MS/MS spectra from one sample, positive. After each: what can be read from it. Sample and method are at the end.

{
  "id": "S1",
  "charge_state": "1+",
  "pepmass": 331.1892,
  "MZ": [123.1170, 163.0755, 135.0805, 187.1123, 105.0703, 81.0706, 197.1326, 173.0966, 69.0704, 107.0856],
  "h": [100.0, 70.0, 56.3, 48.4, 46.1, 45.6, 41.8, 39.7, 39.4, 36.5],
  "label": ["C9H15+", "C10H11O2+", "C9H11O+", "C13H15O+", "C8H9+", "C6H9+", "C15H17+", "C12H13O+", "C5H9+", "C8H11+"]
}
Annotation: Composition C20H27O4+; not identified further. Confidence 1.00. Observed at 5.5 min.

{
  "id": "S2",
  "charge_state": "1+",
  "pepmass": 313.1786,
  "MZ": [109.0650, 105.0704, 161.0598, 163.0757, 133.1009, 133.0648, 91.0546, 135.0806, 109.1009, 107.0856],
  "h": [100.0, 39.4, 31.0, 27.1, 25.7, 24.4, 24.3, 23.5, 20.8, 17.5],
  "label": ["C7H9O+", "C8H9+", "C10H9O2+", "C10H11O2+", "C10H13+", "C9H9O+", "C7H7+", "C9H11O+", "C8H13+", "C8H11+"]
}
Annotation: Composition C20H25O3+; not identified further. Confidence 0.98. Observed at 5.5 min.

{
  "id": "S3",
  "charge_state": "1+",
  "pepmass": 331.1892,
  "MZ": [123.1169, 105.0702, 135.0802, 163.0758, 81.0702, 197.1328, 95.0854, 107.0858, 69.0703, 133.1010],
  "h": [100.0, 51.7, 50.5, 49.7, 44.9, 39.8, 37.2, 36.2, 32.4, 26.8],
  "label": ["C9H15+", "C8H9+", "C9H11O+", "C10H11O2+", "C6H9+", "C15H17+", "C7H11+", "C8H11+", "C5H9+", "C10H13+"]
}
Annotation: Composition C20H27O4+; not identified further. Confidence 1.00. Observed at 5.6 min.

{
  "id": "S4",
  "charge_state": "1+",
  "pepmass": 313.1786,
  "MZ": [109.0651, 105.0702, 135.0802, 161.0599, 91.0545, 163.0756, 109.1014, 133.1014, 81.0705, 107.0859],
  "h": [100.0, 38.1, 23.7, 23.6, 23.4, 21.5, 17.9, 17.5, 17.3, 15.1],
  "label": ["C7H9O+", "C8H9+", "C9H11O+", "C10H9O2+", "C7H7+", "C10H11O2+", "C8H13+", "C10H13+", "C6H9+", "C8H11+"]
}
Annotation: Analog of Norethindrone (C#CC1(O)CCC2C3CCC4=CC(=O)CCC4C3CCC21C); mass difference +13.9793, +O -H2. (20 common, 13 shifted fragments) Likely C20H24O3, observed as [M+H]+. Treat the relationship as a lead only. Observed at 5.6 min.

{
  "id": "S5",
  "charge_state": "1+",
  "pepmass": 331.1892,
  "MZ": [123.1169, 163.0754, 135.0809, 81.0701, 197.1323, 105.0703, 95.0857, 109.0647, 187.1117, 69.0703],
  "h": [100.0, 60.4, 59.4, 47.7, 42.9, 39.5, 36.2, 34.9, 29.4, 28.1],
  "label": ["C9H15+", "C10H11O2+", "C9H11O+", "C6H9+", "C15H17+", "C8H9+", "C7H11+", "C7H9O+", "C13H15O+", "C5H9+"]
}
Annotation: Likely formula C20H26O4 ([M+H]+, ion C20H27O4+). Confidence 0.86. Observed at 5.6 min.

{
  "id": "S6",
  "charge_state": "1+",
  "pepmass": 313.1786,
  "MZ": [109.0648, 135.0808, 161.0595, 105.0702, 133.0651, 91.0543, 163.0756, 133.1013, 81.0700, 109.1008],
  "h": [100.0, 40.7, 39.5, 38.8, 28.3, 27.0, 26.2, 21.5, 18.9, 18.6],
  "label": ["C7H9O+", "C9H11O+", "C10H9O2+", "C8H9+", "C9H9O+", "C7H7+", "C10H11O2+", "C10H13+", "C6H9+", "C8H13+"]
}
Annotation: Composition C20H25O3+; not identified further. Confidence 0.98. Observed at 5.6 min.

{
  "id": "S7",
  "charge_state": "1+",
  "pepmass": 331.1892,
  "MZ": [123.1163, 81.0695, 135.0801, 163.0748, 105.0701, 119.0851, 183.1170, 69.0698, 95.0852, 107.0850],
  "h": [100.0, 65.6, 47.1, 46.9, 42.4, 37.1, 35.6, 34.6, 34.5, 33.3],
  "label": ["C9H15+", "C6H9+", "C9H11O+", "C10H11O2+", "C8H9+", "C9H11+", "C14H15+", "C5H9+", "C7H11+", "C8H11+"]
}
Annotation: Likely formula C20H26O4 ([M+H]+, ion C20H27O4+). Confidence 0.87. Observed at 5.6 min.

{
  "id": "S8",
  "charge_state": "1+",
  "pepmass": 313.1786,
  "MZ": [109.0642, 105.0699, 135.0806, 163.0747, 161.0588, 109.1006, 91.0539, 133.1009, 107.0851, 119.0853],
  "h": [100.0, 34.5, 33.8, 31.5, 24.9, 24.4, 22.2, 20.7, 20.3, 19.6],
  "label": ["C7H9O+", "C8H9+", "C9H11O+", "C10H11O2+", "C10H9O2+", "C8H13+", "C7H7+", "C10H13+", "C8H11+", "C9H11+"]
}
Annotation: Composition C20H25O3+; not identified further. Confidence 0.98. Observed at 5.6 min.

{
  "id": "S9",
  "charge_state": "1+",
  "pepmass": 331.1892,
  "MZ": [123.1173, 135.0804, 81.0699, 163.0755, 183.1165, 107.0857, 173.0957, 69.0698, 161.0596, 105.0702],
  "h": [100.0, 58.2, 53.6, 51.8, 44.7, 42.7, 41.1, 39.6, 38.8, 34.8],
  "label": ["C9H15+", "C9H11O+", "C6H9+", "C10H11O2+", "C14H15+", "C8H11+", "C12H13O+", "C5H9+", "C10H9O2+", "C8H9+"]
}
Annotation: Composition C20H27O4+; not identified further. Confidence 1.00. Observed at 5.6 min.

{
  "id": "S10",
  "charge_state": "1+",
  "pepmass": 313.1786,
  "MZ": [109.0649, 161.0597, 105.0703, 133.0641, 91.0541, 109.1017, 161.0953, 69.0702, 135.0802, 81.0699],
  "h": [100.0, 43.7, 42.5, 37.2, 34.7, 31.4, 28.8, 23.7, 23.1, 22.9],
  "label": ["C7H9O+", "C10H9O2+", "C8H9+", "C9H9O+", "C7H7+", "C8H13+", "C11H13O+", "C5H9+", "C9H11O+", "C6H9+"]
}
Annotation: Composition C20H25O3+; not identified further. Confidence 0.98. Observed at 5.6 min.

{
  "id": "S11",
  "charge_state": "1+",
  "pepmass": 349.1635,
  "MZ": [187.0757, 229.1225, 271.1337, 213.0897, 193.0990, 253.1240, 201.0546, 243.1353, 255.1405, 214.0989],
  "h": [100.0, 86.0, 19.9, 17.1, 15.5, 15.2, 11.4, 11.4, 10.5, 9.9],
  "label": ["C12H11O2+", "C15H17O2+", "C17H19O3+ (loss of C2H6O3)", "", "", "", "C12H9O3+", "", "", ""]
}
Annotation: Likely formula C19H24O6 ([M+H]+, ion C19H25O6+). Confidence 0.93. Observed at 5.6 min.

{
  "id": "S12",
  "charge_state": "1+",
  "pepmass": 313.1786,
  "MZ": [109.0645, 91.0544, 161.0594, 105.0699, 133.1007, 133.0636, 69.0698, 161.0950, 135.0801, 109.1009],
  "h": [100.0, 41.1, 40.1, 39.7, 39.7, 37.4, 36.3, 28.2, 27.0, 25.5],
  "label": ["C7H9O+", "C7H7+", "C10H9O2+", "C8H9+", "C10H13+", "", "C5H9+", "", "C9H11O+", "C8H13+"]
}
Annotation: Composition C20H25O3+; not identified further. Confidence 0.98. Observed at 5.6 min.

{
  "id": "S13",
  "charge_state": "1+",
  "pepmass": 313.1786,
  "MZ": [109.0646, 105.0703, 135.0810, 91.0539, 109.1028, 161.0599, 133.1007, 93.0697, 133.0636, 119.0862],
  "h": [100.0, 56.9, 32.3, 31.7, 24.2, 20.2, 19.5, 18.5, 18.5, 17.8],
  "label": ["C7H9O+", "C8H9+", "C9H11O+", "C7H7+", "", "C10H9O2+", "C10H13+", "C7H9+", "", "C9H11+"]
}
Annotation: Composition C20H25O3+; not identified further. Confidence 0.98. Observed at 5.7 min.

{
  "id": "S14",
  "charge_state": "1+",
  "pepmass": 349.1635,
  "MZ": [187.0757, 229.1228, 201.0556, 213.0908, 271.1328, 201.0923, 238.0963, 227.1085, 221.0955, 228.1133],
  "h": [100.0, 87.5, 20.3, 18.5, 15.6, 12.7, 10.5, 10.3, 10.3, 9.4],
  "label": ["C12H11O2+", "C15H17O2+", "C12H9O3+", "C14H13O2+", "C17H19O3+ (loss of C2H6O3)", "", "", "", "C16H13O+", ""]
}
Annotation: Likely formula C19H24O6 ([M+H]+, ion C19H25O6+). Confidence 0.93. Observed at 5.7 min.

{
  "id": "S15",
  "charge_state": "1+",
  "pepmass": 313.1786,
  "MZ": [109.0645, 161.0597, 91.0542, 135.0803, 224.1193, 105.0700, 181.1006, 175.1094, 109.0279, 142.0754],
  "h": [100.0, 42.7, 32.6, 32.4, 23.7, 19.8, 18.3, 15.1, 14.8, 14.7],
  "label": ["C7H9O+", "C10H9O2+", "C7H7+", "C9H11O+", "C16H16O+•", "C8H9+", "C14H13+", "", "C6H5O2+", ""]
}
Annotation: Composition C20H25O3+; not identified further. Confidence 0.98. Observed at 5.7 min.

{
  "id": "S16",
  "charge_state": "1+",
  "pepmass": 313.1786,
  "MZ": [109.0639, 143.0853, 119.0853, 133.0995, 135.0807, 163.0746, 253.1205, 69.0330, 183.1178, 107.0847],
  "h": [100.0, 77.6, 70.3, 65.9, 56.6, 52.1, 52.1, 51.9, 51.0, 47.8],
  "label": ["C7H9O+", "C11H11+", "C9H11+", "", "C9H11O+", "C10H11O2+", "", "C4H5O+", "C14H15+", "C8H11+"]
}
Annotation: Composition C20H25O3+; not identified further. Confidence 0.99. Observed at 5.7 min.

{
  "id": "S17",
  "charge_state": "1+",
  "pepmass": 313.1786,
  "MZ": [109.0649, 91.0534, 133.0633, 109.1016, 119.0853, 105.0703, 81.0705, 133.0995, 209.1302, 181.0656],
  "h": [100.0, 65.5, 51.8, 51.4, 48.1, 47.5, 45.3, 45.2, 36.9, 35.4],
  "label": ["C7H9O+", "C7H7+", "", "C8H13+", "C9H11+", "C8H9+", "C6H9+", "", "", "C13H9O+"]
}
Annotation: Composition C20H25O3+; not identified further. Confidence 0.97. Observed at 5.7 min.

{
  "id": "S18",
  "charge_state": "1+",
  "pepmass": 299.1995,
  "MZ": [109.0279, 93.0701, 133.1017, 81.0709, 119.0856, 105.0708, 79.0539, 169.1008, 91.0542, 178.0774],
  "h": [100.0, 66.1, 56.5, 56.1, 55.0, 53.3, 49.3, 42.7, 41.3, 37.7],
  "label": ["C6H5O2+", "C7H9+", "C10H13+", "C6H9+", "C9H11+", "C8H9+", "C6H7+", "C13H13+", "C7H7+", ""]
}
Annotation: Composition C20H27O2+; not identified further. Confidence 1.00. Observed at 5.7 min.
Possible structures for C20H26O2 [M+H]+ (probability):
  Norethynodrel, C#CC1(O)CCC2C3CCC4=C(CCC(=O)C4)C3CCC21C 0.29
  CC1=CCc2oc(cc2C)C(=O)C(C)=CC2C(CC1)C2(C)C 0.04
  something else 0.67

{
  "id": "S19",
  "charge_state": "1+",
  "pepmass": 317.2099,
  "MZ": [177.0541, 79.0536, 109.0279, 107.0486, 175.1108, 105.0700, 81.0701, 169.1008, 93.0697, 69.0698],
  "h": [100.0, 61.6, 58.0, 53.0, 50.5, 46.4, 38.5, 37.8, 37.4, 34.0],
  "label": ["C10H9O3+", "C6H7+", "C6H5O2+", "C7H7O+", "C12H15O+", "C8H9+", "C6H9+", "C13H13+", "C7H9+", "C5H9+"]
}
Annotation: Composition C20H29O3+; not identified further. Confidence 1.00. Observed at 5.7 min.

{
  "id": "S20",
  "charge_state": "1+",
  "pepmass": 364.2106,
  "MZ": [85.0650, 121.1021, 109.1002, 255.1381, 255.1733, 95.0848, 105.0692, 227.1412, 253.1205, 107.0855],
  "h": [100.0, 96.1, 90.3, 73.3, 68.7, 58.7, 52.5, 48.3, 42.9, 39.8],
  "label": ["C5H9O+", "C9H13+", "", "C17H19O2+", "C18H23O+", "C7H11+", "C8H9+", "", "", "C8H11+"]
}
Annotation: Composition C20H30NO5+; not identified further. Confidence 0.92. Observed at 5.7 min.

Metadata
Species: Sandwithia guyanensis
Acquired on: 6520 Quadrupole Time-of-Flight LC/MS
Preparation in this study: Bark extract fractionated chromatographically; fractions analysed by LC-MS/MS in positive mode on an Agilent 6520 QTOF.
Material: bark
Fraction: F13
Title: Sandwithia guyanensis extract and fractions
